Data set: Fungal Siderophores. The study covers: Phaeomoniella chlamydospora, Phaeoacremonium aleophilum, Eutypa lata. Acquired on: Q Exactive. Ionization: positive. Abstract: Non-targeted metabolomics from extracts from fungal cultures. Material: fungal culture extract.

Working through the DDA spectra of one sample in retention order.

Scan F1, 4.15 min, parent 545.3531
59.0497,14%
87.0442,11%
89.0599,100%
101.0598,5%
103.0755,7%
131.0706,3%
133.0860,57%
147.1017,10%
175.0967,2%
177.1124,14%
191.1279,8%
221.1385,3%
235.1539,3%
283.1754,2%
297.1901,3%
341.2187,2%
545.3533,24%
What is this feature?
Ion formula C25H53O12+; adduct and structure open. Likely class: Organooxygen compounds. (p = 0.96).
Fragment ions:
59.0497 C3H7O+
87.0442 C4H7O2+
89.0599 C4H9O2+
101.0598 C5H9O2+
103.0755 C5H11O2+
147.1017 C7H15O3+
191.1279 C9H19O4+
545.3533 precursor

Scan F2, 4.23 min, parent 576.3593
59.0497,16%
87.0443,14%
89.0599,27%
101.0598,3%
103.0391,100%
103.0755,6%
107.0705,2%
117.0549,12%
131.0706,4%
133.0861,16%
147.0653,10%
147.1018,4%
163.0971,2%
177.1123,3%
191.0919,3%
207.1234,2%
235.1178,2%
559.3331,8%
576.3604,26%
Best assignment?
C25H54NO13+; most likely C25H50O13 as [M+NH4]+. No structure assigned. (p = 0.99).
Fragment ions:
59.0497 C3H7O+
87.0443 C4H7O2+
89.0599 C4H9O2+
103.0391 C4H7O3+
103.0755 C5H11O2+
117.0549 C5H9O3+
147.0653 C6H11O4+
559.3331 C25H51O13+ loss of NH3
576.3604 precursor

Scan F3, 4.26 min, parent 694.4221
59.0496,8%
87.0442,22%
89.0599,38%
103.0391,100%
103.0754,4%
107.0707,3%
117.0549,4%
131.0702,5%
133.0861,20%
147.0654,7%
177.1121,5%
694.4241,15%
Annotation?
C30H64NO16+; most likely C30H60O16 as [M+NH4]+. No structure assigned. Likely class: Carboxylic acids and derivatives. (p = 0.97).
Fragment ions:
59.0496 C3H7O+
87.0442 C4H7O2+
89.0599 C4H9O2+
103.0391 C4H7O3+
103.0754 C5H11O2+
117.0549 C5H9O3+
131.0702 C6H11O3+
147.0654 C6H11O4+
694.4241 precursor
Chance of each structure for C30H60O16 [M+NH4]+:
CCOC(=O)COCCOCCOCCOCCOCCOCCOCCOCCOCCOCCOCCOCCOCCO (in silico): 11%
COCCOCCOCCOCCOCCOCCOCCOCCOCCOCCOCCOCCOCCOCC(=O)OC: 4%
something else: 85%

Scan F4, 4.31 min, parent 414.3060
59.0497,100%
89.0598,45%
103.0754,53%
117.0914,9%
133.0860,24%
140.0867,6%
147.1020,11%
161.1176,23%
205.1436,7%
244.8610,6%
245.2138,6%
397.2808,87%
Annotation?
C19H44NO8+; most likely C19H40O8 as [M+NH4]+. No structure assigned. Likely class: Organooxygen compounds. (p = 0.98).
Fragment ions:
59.0497 C3H7O+
89.0598 C4H9O2+
103.0754 C5H11O2+
117.0914 C6H13O2+
147.1020 C7H15O3+
161.1176 C8H17O3+
205.1436 C10H21O4+
397.2808 C19H41O8+ loss of NH3

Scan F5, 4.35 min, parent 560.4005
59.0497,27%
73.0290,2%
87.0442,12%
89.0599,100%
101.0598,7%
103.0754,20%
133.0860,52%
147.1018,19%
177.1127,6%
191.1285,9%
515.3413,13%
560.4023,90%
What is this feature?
C26H58NO11+; most likely C26H54O11 as [M+NH4]+. No structure assigned. Likely class: Organooxygen compounds. (p = 0.94).
Fragment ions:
59.0497 C3H7O+
87.0442 C4H7O2+
89.0599 C4H9O2+
101.0598 C5H9O2+
103.0754 C5H11O2+
147.1018 C7H15O3+
191.1285 C9H19O4+
560.4023 precursor

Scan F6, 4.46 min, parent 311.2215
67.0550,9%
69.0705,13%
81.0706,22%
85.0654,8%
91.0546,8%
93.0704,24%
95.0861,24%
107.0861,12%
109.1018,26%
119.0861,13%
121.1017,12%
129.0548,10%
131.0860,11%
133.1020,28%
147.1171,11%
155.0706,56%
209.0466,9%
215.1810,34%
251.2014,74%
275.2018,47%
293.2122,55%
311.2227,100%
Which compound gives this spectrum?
Ion formula C18H31O4+; adduct and structure open. (p = 0.96).
Fragment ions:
67.0550 C5H7+
69.0705 C5H9+
81.0706 C6H9+
85.0654 C5H9O+
91.0546 C7H7+
93.0704 C7H9+
95.0861 C7H11+
107.0861 C8H11+
109.1018 C8H13+
119.0861 C9H11+
121.1017 C9H13+
129.0548 C6H9O3+
131.0860 C10H11+
147.1171 C11H15+
155.0706 C8H11O3+
251.2014 C16H27O2+ loss of C2H4O2
275.2018 C18H27O2+ loss of 2 H2O
293.2122 C18H29O3+ loss of H2O
311.2227 precursor

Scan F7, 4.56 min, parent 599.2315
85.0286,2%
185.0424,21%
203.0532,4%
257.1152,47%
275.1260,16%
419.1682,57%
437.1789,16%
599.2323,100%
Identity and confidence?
C26H40NaO14+; most likely C26H40O14 as [M+Na]+. No structure assigned. (p = 0.95).
Fragment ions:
85.0286 C4H5O2+
185.0424 C6H10NaO5+
203.0532 C6H12NaO6+
257.1152 C14H18NaO3+
275.1260 C14H20NaO4+
419.1682 C20H28NaO8+
437.1789 C20H30NaO9+
599.2323 precursor

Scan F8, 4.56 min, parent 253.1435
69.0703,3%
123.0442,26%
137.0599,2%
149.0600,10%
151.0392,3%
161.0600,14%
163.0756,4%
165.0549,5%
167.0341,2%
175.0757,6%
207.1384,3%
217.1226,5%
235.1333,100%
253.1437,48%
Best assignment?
Ion formula C14H21O4+; adduct and structure open. (p = 1.00).
Fragment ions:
123.0442 C7H7O2+
149.0600 C9H9O2+
165.0549 C9H9O3+ loss of C5H12O
175.0757 C11H11O2+ loss of C3H10O2
217.1226 C14H17O2+ loss of 2 H2O
235.1333 C14H19O3+ loss of H2O
253.1437 precursor

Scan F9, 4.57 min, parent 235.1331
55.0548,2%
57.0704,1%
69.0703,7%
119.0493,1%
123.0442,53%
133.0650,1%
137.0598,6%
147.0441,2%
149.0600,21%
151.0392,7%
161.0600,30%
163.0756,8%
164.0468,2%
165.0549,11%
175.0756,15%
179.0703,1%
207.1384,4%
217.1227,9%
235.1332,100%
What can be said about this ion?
Ion formula C14H19O3+; adduct and structure open. (p = 1.00) May be an in-source fragment of F8.
Fragment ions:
69.0703 C5H9+
123.0442 C7H7O2+
137.0598 C8H9O2+ loss of C6H10O
149.0600 C9H9O2+ loss of C5H10O
151.0392 C8H7O3+ loss of C6H12
161.0600 C10H9O2+ loss of C4H10O
163.0756 C10H11O2+ loss of C4H8O
165.0549 C9H9O3+ loss of C5H10
175.0756 C11H11O2+ loss of C3H8O
207.1384 C13H19O2+ loss of CO
217.1227 C14H17O2+ loss of H2O
235.1332 precursor

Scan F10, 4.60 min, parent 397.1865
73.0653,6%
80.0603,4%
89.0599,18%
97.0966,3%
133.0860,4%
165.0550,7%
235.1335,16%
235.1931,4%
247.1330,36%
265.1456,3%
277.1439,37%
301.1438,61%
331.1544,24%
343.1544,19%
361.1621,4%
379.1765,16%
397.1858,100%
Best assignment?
Best ion formula, uncertain: C20H29O8+. (p = 0.81).
Fragment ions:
73.0653 C4H9O+
89.0599 C4H9O2+
165.0550 C9H9O3+
235.1335 C14H19O3+
247.1330 C15H19O3+
277.1439 C16H21O4+
301.1438 C18H21O4+ loss of C2H8O4
331.1544 C19H23O5+ loss of CH6O3
343.1544 C20H23O5+ loss of 3 H2O
379.1765 C20H27O7+ loss of H2O
397.1858 precursor

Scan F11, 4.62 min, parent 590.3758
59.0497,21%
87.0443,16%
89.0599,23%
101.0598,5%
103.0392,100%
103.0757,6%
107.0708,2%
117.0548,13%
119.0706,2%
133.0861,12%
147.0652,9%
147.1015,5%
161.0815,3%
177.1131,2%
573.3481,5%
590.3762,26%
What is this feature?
C26H56NO13+; most likely C26H52O13 as [M+NH4]+. No structure assigned. Likely class: Carboxylic acids and derivatives. (p = 0.98).
Fragment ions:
59.0497 C3H7O+
87.0443 C4H7O2+
89.0599 C4H9O2+
101.0598 C5H9O2+
103.0392 C4H7O3+
103.0757 C5H11O2+
117.0548 C5H9O3+
147.0652 C6H11O4+
147.1015 C7H15O3+
573.3481 C26H53O13+ loss of NH3
590.3762 precursor
Chance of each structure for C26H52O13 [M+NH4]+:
COC(=O)COCCOCCOCCOCCOCCOCCOCCOCCOCCOCCOC(C)C: 7%
CC(C)(C)OC(=O)COCCOCCOCCOCCOCCOCCOCCOCCOCCOCCO: 5%
something else: 88%

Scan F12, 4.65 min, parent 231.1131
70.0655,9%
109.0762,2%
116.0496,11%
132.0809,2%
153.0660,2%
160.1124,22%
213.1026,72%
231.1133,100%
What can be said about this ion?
C13H15N2O2+; most likely C13H14N2O2 as [M+H]+. No structure assigned. (p = 0.96).
Fragment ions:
70.0655 C4H8N+
116.0496 C8H6N+
160.1124 C11H14N+ loss of C2HNO2
213.1026 C13H13N2O+ loss of H2O
231.1133 precursor

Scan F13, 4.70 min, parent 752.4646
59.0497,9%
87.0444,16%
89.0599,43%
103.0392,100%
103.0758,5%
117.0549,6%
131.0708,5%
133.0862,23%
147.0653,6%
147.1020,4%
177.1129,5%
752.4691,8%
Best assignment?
C33H70NO17+; most likely C33H66O17 as [M+NH4]+. No structure assigned. (p = 0.99).
Fragment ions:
59.0497 C3H7O+
87.0444 C4H7O2+
89.0599 C4H9O2+
103.0392 C4H7O3+
103.0758 C5H11O2+
117.0549 C5H9O3+
131.0708 C6H11O3+
147.0653 C6H11O4+
752.4691 precursor

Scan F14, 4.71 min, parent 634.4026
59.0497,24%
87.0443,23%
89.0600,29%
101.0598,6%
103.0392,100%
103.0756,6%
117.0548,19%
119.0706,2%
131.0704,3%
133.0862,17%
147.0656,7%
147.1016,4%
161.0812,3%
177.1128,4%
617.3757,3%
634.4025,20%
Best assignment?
C28H60NO14+; most likely C28H56O14 as [M+NH4]+. No structure assigned. (p = 0.99).
Fragment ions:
59.0497 C3H7O+
87.0443 C4H7O2+
89.0600 C4H9O2+
101.0598 C5H9O2+
103.0392 C4H7O3+
103.0756 C5H11O2+
117.0548 C5H9O3+
147.0656 C6H11O4+
634.4025 precursor
Chance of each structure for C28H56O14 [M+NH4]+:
CC(C)(C)OC(=O)COCCOCCOCCOCCOCCOCCOCCOCCOCCOCCOCCO: 34%
COC(=O)COCCOCCOCCOCCOCCOCCOCCOCCOCCOCCOCCOC(C)C: 12%
CCOCCOCCOCCOCCOCCOCCOCCOCCOCCOCCOCCOCCC(=O)OC: 5%
something else: 49%

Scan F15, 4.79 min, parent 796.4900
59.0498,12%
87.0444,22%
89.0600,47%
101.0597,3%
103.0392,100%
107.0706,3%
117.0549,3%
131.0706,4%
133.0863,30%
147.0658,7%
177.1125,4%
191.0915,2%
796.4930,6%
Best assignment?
C35H74NO18+; most likely C35H70O18 as [M+NH4]+. No structure assigned. (p = 0.93).
Fragment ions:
59.0498 C3H7O+
87.0444 C4H7O2+
89.0600 C4H9O2+
103.0392 C4H7O3+
147.0658 C6H11O4+
796.4930 precursor

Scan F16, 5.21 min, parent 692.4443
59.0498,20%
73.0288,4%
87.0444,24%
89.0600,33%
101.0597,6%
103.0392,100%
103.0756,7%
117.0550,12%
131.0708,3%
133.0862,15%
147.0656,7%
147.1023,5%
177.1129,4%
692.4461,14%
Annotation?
C31H66NO15+; most likely C31H62O15 as [M+NH4]+. No structure assigned. Likely class: Carboxylic acids and derivatives. (p = 0.98).
Fragment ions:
59.0498 C3H7O+
87.0444 C4H7O2+
89.0600 C4H9O2+
101.0597 C5H9O2+
103.0392 C4H7O3+
103.0756 C5H11O2+
117.0550 C5H9O3+
147.0656 C6H11O4+
147.1023 C7H15O3+
692.4461 precursor
Chance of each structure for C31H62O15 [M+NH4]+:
COCCOCCOCCOCCOCCOCCOCCOCCOCCOCCOCCOCCOCC(=O)OC(C)(C)C: 23%
COC(=O)CCOCCOCCOCCOCCOCCOCCOCCOCCOCCOCCOCCOCCOC(C)C: 17%
CC(C)(C)OC(=O)CCOCCOCCOCCOCCOCCOCCOCCOCCOCCOCCOCCOCCO: 12%
something else: 48%

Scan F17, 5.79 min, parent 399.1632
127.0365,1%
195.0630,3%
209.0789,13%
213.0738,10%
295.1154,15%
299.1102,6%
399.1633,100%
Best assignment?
C17H28NaO9+; most likely C17H28O9 as [M+Na]+. No structure assigned. Likely class: Carboxylic acids and derivatives. (p = 0.99).
Fragment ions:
127.0365 C4H8NaO3+
195.0630 C8H12NaO4+
209.0789 C9H14NaO4+
213.0738 C8H14NaO5+
295.1154 C13H20NaO6+
299.1102 C12H20NaO7+
399.1633 precursor
Chance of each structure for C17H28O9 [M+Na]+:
COC(=O)CC(C)OC(=O)CC(C)OC(=O)CC(C)OC(=O)CC(C)O (in silico): 20%
something else: 80%

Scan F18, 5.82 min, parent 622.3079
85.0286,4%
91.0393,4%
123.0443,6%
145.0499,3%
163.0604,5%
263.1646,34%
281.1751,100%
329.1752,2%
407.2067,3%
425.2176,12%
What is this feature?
C28H48NO14+; most likely C28H44O14 as [M+NH4]+. No structure assigned. (p = 0.99).
Fragment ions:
85.0286 C4H5O2+
91.0393 C3H7O3+
123.0443 C7H7O2+
163.0604 C6H11O5+
263.1646 C16H23O3+
281.1751 C16H25O4+
425.2176 C22H33O8+

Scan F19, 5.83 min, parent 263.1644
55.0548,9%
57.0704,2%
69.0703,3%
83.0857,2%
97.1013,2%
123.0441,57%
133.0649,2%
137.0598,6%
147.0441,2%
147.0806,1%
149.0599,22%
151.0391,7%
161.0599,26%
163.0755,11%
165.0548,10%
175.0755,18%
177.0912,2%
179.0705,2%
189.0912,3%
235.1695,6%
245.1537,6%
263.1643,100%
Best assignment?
Ion formula C16H23O3+; adduct and structure open. (p = 1.00) Possibly an in-source product of F18.
Fragment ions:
55.0548 C4H7+
57.0704 C4H9+
69.0703 C5H9+
97.1013 C7H13+
123.0441 C7H7O2+
137.0598 C8H9O2+
149.0599 C9H9O2+
151.0391 C8H7O3+
161.0599 C10H9O2+
163.0755 C10H11O2+
165.0548 C9H9O3+ loss of C7H14
175.0755 C11H11O2+ loss of C5H12O
189.0912 C12H13O2+ loss of C4H10O
235.1695 C15H23O2+ loss of CO
245.1537 C16H21O2+ loss of H2O
263.1643 precursor

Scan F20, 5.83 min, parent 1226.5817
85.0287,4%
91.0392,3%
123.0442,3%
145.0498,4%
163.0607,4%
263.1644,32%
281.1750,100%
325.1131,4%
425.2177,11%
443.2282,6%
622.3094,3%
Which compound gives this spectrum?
C56H92NO28+; most likely C28H44O14 as [2M+NH4]+. No structure assigned. Another ion of the same compound would help confirm this. (p = 0.92).
Fragment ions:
163.0607 C6H11O5+
263.1644 C16H23O3+
281.1750 C16H25O4+
425.2177 C22H33O8+
443.2282 C22H35O9+
